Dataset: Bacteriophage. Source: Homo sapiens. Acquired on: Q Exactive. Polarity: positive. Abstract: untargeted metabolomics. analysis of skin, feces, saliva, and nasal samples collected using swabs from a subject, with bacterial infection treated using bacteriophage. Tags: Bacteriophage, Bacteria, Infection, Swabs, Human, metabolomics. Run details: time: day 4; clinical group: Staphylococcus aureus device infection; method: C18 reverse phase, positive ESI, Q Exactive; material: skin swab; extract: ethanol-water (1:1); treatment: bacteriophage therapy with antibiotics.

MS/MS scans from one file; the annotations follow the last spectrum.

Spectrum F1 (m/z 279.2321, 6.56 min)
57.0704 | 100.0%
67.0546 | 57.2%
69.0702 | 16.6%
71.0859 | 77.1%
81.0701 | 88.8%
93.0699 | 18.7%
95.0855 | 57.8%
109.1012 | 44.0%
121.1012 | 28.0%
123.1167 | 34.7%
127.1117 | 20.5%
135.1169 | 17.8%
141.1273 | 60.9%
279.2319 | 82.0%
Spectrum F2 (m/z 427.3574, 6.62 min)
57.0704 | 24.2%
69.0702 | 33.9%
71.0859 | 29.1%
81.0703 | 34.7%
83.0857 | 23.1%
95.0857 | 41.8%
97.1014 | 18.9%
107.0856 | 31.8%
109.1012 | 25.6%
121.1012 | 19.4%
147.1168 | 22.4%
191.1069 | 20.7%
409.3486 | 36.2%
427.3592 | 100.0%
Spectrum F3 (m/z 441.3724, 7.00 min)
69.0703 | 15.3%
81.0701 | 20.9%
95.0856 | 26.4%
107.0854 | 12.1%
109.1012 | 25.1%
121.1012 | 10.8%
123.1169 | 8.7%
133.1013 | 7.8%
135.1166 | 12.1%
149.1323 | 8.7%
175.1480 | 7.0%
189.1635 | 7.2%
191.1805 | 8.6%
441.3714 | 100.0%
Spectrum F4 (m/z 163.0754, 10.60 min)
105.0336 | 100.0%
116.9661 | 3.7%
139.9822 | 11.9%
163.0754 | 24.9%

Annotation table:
F1 (279.2321): Composition C18H31O2+; not identified further.
Peak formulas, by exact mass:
- m/z 57.0704 C4H9+
- m/z 67.0546 C5H7+
- m/z 69.0702 C5H9+
- m/z 71.0859 C5H11+
- m/z 81.0701 C6H9+
- m/z 93.0699 C7H9+
- m/z 95.0855 C7H11+
- m/z 109.1012 C8H13+
- m/z 121.1012 C9H13+
- m/z 123.1167 C9H15+
- m/z 127.1117 C8H15O+
- m/z 135.1169 C10H15+
- m/z 141.1273 C9H17O+
- m/z 279.2319 C18H31O2+ (precursor)
F2 (427.3574): Composition C29H47O2+; not identified further.
Peak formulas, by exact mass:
- m/z 57.0704 C4H9+
- m/z 69.0702 C5H9+
- m/z 71.0859 C5H11+
- m/z 81.0703 C6H9+
- m/z 83.0857 C6H11+
- m/z 95.0857 C7H11+
- m/z 97.1014 C7H13+
- m/z 107.0856 C8H11+
- m/z 109.1012 C8H13+
- m/z 121.1012 C9H13+
- m/z 147.1168 C11H15+
- m/z 191.1069 C12H15O2+
- m/z 427.3592 C29H47O2+ (precursor)
F3 (441.3724): Likely formula C30H48O2 ([M+H]+, ion C30H49O2+).
Candidates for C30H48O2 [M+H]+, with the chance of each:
- CC1CCC(=O)C2C3(C)CCC4(C)C5CC(C)(C)CCC5(C)CCC4(C)C3CCC12C=O, p=8%
- CC1C(=O)CCC2C3(C)CCC4(C)C5CC(C)(C)CCC5(C)CCC4(C)C3CCC12C=O, p=4%
- CC1=C(O)C(=O)CC2C1(C)CCC1C2(C)CCC2(C)C3CC(C)(C)CCC3(C)CCC12C, p=3%
- not listed, p=85%
Peak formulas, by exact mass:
- m/z 69.0703 C5H9+
- m/z 81.0701 C6H9+
- m/z 95.0856 C7H11+
- m/z 107.0854 C8H11+
- m/z 109.1012 C8H13+
- m/z 121.1012 C9H13+
- m/z 123.1169 C9H15+
- m/z 133.1013 C10H13+
- m/z 135.1166 C10H15+
- m/z 149.1323 C11H17+
- m/z 175.1480 C13H19+
- m/z 189.1635 C14H21+
- m/z 191.1805 C14H23+
- m/z 441.3714 C30H49O2+ (precursor)
F4 (163.0754): Composition C10H11O2+; not identified further.
Candidates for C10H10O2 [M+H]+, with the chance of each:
- Allyl benzoate, C=CCOC(=O)c1ccccc1, p=30%
- Benzoylacetone, CC(=O)CC(=O)c1ccccc1, p=17%
- not listed, p=53%
Peak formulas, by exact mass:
- m/z 105.0336 C7H5O+ loss of C3H6O
- m/z 163.0754 C10H11O2+ (precursor)
